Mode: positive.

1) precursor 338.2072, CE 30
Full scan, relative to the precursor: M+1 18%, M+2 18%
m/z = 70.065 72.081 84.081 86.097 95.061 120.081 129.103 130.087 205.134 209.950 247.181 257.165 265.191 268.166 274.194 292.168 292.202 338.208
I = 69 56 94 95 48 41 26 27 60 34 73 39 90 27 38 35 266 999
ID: Ion formula probably C17H28N3O4+. It comes off at 6.6 min.
Fragment ions: 70.065 = C4H8N+ | 72.081 = C4H10N+ | 84.081 = C5H10N+ | 86.097 = C5H12N+ | 95.061 = C5H7N2+ | 120.081 = C8H10N+ | 129.103 = C6H13N2O+ | 130.087 = C6H12NO2+ | 205.134 = C12H17N2O+ | 247.181 = C15H23N2O+ (loss of C2H5NO3) | 257.165 = C16H21N2O+ (loss of CH7NO3) | 265.191 = C15H25N2O2+ (loss of C2H3NO2) | 268.166 = C13H22N3O3+ (loss of C4H6O) | 292.202 = C16H26N3O2+ (loss of CH2O2) | 338.208 = C17H28N3O4+ (precursor)

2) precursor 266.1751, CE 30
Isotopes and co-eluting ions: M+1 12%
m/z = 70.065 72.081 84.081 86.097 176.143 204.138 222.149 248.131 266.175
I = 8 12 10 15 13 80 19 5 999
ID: Composition C15H24NO3+; not identified further. It comes off at 6.6 min.
Fragment ions: 70.065 = C4H8N+ | 72.081 = C4H10N+ | 84.081 = C5H10N+ | 86.097 = C5H12N+ | 176.143 = C12H18N+ (loss of C3H6O3) | 204.138 = C13H18NO+ (loss of C2H6O2) | 222.149 = C13H20NO2+ (loss of C2H4O) | 266.175 = C15H24NO3+ (precursor)

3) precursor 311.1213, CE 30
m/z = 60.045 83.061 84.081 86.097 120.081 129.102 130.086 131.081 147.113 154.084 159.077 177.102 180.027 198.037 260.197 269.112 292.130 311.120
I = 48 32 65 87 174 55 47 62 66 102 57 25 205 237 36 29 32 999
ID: Composition C12H20N2NaO6+; not identified further. Another ion of the same compound would help confirm this. It comes off at 6.6 min.
Fragment ions: 60.045 = C2H6NO+ | 83.061 = C4H7N2+ | 84.081 = C5H10N+ | 86.097 = C5H12N+ | 120.081 = C8H10N+ | 129.102 = C6H13N2O+ | 130.086 = C6H12NO2+ | 131.081 = C5H11N2O2+ | 147.113 = C6H15N2O2+ | 154.084 = C6H13NNaO2+ | 159.077 = C6H11N2O3+ | 177.102 = C10H13N2O+ | 180.027 = C6H7NNaO4+ | 198.037 = C6H9NNaO5+ | 269.112 = C10H18N2NaO5+ (loss of C2H2O) | 311.120 = C12H20N2NaO6+ (precursor)

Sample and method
Acquired on: Thermo Q Exactive Orbitrap
Run type: pooled QC
Run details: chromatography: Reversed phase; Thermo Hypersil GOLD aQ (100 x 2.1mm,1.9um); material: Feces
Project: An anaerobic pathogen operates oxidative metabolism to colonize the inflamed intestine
